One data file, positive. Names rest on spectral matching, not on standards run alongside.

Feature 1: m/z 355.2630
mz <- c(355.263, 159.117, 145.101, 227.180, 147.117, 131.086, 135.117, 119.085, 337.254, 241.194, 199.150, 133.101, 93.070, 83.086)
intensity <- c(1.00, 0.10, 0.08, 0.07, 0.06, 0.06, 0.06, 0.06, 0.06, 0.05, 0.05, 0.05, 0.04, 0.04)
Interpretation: The ion is C24H35O2+. Class: Steroids and steroid derivatives. (p = 1.00). Eluted at 5.6 min.
Assigned peaks: 355.263: precursor; 227.180: C17H23+; 159.117: C12H15+; 147.117: C11H15+; 145.101: C11H13+; 135.117: C10H15+; 133.101: C10H13+; 131.086: C10H11+; 119.085: C9H11+; 93.070: C7H9+; 83.086: C6H11+

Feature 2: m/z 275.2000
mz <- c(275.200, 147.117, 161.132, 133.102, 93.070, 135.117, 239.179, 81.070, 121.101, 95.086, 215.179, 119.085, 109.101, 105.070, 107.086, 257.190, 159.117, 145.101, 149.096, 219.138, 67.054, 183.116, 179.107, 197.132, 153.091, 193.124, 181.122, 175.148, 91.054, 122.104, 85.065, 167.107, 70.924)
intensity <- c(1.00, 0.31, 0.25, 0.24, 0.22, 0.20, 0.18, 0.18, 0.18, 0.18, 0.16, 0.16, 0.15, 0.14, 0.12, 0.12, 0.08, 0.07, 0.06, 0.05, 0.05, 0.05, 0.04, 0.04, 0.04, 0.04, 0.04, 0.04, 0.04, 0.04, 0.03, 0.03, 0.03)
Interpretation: The ion is C18H27O2+. Class: Fatty Acyls. (p = 1.00). Eluted at 5.7 min.
Assigned peaks: 275.200: precursor; 257.190: C18H25O+ (H2O lost); 239.179: C18H23+ (2 H2O lost); 219.138: C14H19O2+ (C4H8 lost); 215.179: C16H23+ (C2H4O2 lost); 197.132: C15H17+ (C3H10O2 lost); 181.122: C11H17O2+ (C7H10 lost); 179.107: C11H15O2+ (C7H12 lost); 175.148: C13H19+; 167.107: C10H15O2+; 161.132: C12H17+; 159.117: C12H15+; 153.091: C9H13O2+; 149.096: C10H13O+; 147.117: C11H15+; 145.101: C11H13+; 135.117: C10H15+; 133.102: C10H13+; 121.101: C9H13+; 119.085: C9H11+; 109.101: C8H13+; 107.086: C8H11+; 105.070: C8H9+; 95.086: C7H11+; 93.070: C7H9+; 91.054: C7H7+; 85.065: C5H9O+; 81.070: C6H9+; 67.054: C5H7+

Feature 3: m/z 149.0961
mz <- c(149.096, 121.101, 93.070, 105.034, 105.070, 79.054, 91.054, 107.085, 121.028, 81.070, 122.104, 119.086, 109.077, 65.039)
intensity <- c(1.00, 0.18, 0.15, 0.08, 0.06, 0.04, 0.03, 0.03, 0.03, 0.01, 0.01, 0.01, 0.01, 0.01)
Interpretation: The ion is C10H13O+. (p = 1.00). Eluted at 5.8 min.
Assigned peaks: 149.096: precursor; 121.101: C9H13+ (CO lost); 119.086: C9H11+ (CH2O lost); 107.085: C8H11+ (C2H2O lost); 105.070: C8H9+ (C2H4O lost); 105.034: C7H5O+ (C3H8 lost); 93.070: C7H9+ (C3H4O lost); 91.054: C7H7+ (C3H6O lost); 81.070: C6H9+ (C4H4O lost); 79.054: C6H7+ (C4H6O lost)

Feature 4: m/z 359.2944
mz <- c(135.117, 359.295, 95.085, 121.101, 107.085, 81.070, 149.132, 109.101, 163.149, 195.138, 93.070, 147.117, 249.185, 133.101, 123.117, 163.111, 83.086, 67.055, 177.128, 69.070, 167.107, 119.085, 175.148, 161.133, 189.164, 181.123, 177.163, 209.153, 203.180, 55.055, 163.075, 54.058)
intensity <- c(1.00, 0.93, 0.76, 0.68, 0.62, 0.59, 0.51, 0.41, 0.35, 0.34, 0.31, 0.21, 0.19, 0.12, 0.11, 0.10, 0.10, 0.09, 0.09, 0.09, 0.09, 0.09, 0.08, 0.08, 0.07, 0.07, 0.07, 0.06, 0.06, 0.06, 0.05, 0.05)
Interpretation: Level 2: Lithocholic acid | C24H40O3 | [M+H-H2O]+ | CC(CCC(=O)O)C1CCC2C3CCC4CC(O)CCC4(C)C3CCC12C. Compound class: Lipids and lipid-like molecules > Steroids and steroid derivatives. Eluted at 6.6 min.
Assigned peaks: 359.295: precursor; 249.185: C16H25O2+; 209.153: C13H21O2+; 203.180: C15H23+; 195.138: C12H19O2+; 189.164: C14H21+; 181.123: C11H17O2+; 177.163: C13H21+; 177.128: C12H17O+; 175.148: C13H19+; 167.107: C10H15O2+; 163.149: C12H19+; 163.111: C11H15O+; 161.133: C12H17+; 149.132: C11H17+; 147.117: C11H15+; 135.117: C10H15+; 133.101: C10H13+; 123.117: C9H15+; 121.101: C9H13+; 119.085: C9H11+; 109.101: C8H13+; 107.085: C8H11+; 95.085: C7H11+; 93.070: C7H9+; 83.086: C6H11+; 81.070: C6H9+; 69.070: C5H9+; 67.055: C5H7+; 55.055: C4H7+

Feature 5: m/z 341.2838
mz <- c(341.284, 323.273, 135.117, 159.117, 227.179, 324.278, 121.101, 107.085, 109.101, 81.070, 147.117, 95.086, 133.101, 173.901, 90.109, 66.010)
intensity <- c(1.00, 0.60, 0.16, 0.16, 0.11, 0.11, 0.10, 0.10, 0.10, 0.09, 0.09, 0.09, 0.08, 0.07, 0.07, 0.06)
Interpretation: The ion is C24H37O+. Class: Steroids and steroid derivatives. (p = 1.00). Eluted at 6.6 min.
Assigned peaks: 341.284: precursor; 323.273: C24H35+ (H2O lost); 227.179: C17H23+; 159.117: C12H15+; 147.117: C11H15+; 135.117: C10H15+; 133.101: C10H13+; 121.101: C9H13+; 109.101: C8H13+; 107.085: C8H11+; 95.086: C7H11+; 81.070: C6H9+
Possible structures (probability): CC(CCC=O)C1CCC2C3CCC4CC(O)CCC4(C)C3=CCC12C as [M+H-H2O]+: 4%; CC(=O)CCCC1CCC2C3CC=C4CC(O)CCC4(C)C3CCC12C as [M+H-H2O]+: 3%; Lithocholic acid, CC(CCC(=O)O)C1CCC2C3CCC4CC(O)CCC4(C)C3CCC12C as [M+H-2H2O]+: 3%; something else: 90%

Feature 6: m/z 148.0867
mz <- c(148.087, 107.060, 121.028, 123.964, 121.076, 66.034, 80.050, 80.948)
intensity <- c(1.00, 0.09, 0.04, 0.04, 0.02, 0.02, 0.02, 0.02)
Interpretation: The ion is C8H10N3+. (p = 1.00). Eluted at 8.5 min.
Assigned peaks: 148.087: precursor; 121.076: C7H9N2+ (HCN lost); 107.060: C6H7N2+ (C2H3N lost); 80.050: C5H6N+ (C3H4N2 lost); 66.034: C4H4N+ (C4H6N2 lost)

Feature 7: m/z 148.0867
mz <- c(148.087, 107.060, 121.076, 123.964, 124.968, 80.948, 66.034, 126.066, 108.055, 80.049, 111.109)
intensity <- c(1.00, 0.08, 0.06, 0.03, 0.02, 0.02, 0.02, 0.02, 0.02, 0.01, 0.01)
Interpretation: The ion is C8H10N3+. (p = 1.00). Eluted at 8.8 min.
Assigned peaks: 148.087: precursor; 121.076: C7H9N2+ (HCN lost); 108.055: C5H6N3+ (C3H4 lost); 107.060: C6H7N2+ (C2H3N lost); 80.049: C5H6N+ (C3H4N2 lost); 66.034: C4H4N+ (C4H6N2 lost)

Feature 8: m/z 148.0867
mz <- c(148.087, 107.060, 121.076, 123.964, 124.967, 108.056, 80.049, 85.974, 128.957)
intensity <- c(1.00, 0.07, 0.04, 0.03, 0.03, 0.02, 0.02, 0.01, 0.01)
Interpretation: The ion is C8H10N3+. (p = 1.00). Eluted at 9.2 min.
Assigned peaks: 148.087: precursor; 121.076: C7H9N2+ (HCN lost); 108.056: C5H6N3+ (C3H4 lost); 107.060: C6H7N2+ (C2H3N lost); 80.049: C5H6N+ (C3H4N2 lost)

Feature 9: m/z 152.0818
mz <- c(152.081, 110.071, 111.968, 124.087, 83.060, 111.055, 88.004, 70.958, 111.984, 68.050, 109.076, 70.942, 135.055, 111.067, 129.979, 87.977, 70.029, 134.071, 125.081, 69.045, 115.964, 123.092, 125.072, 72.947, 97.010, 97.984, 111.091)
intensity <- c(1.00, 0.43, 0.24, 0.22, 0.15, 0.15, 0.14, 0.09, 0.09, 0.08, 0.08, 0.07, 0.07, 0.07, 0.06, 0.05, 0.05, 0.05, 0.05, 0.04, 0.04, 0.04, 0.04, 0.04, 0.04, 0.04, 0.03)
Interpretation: The ion is C7H10N3O+. (p = 0.99). Eluted at 9.2 min.
Assigned peaks: 152.081: precursor; 135.055: C7H7N2O+ (NH3 lost); 134.071: C7H8N3+ (H2O lost); 125.072: C6H9N2O+ (HCN lost); 124.087: C6H10N3+ (CO lost); 111.055: C5H7N2O+ (C2H3N lost); 110.071: C5H8N3+ (C2H2O lost); 109.076: C6H9N2+ (HNCO lost); 83.060: C4H7N2+ (C3H3NO lost); 70.029: C3H4NO+ (C4H6N2 lost); 69.045: C3H5N2+ (C4H5NO lost); 68.050: C4H6N+ (C3H4N2O lost)

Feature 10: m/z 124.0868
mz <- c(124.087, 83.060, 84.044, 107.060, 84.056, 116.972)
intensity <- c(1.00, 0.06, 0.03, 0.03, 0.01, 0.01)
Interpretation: The ion is C6H10N3+. Class: Diazines. (p = 1.00). Eluted at 9.3 min.
Assigned peaks: 124.087: precursor; 107.060: C6H7N2+ (NH3 lost); 84.056: C3H6N3+ (C3H4 lost); 83.060: C4H7N2+ (C2H3N lost)

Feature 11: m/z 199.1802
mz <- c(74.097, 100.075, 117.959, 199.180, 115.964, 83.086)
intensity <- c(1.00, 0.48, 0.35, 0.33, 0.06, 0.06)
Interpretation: C11H23N2O+; most likely C11H22N2O as [M+H]+. No structure assigned. Class: Organic carbonic acids and derivatives. (p = 0.94). Eluted at 9.5 min.
Assigned peaks: 199.180: precursor; 100.075: C5H10NO+ (C6H13N lost); 83.086: C6H11+; 74.097: C4H12N+
Possible structures for C11H22N2O [M+H]+ (probability): 3-cyclohexyl-1,1-diethylurea, CCN(CC)C(=O)NC1CCCCC1: 19%; something else: 81%

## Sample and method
Organism: Rattus
Acquired on: Q Exactive
Preparation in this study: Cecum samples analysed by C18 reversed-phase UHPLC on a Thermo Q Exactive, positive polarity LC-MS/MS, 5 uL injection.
Material: cecum
Method: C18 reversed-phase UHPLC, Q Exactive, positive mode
Study: SEED - Rat Cecum
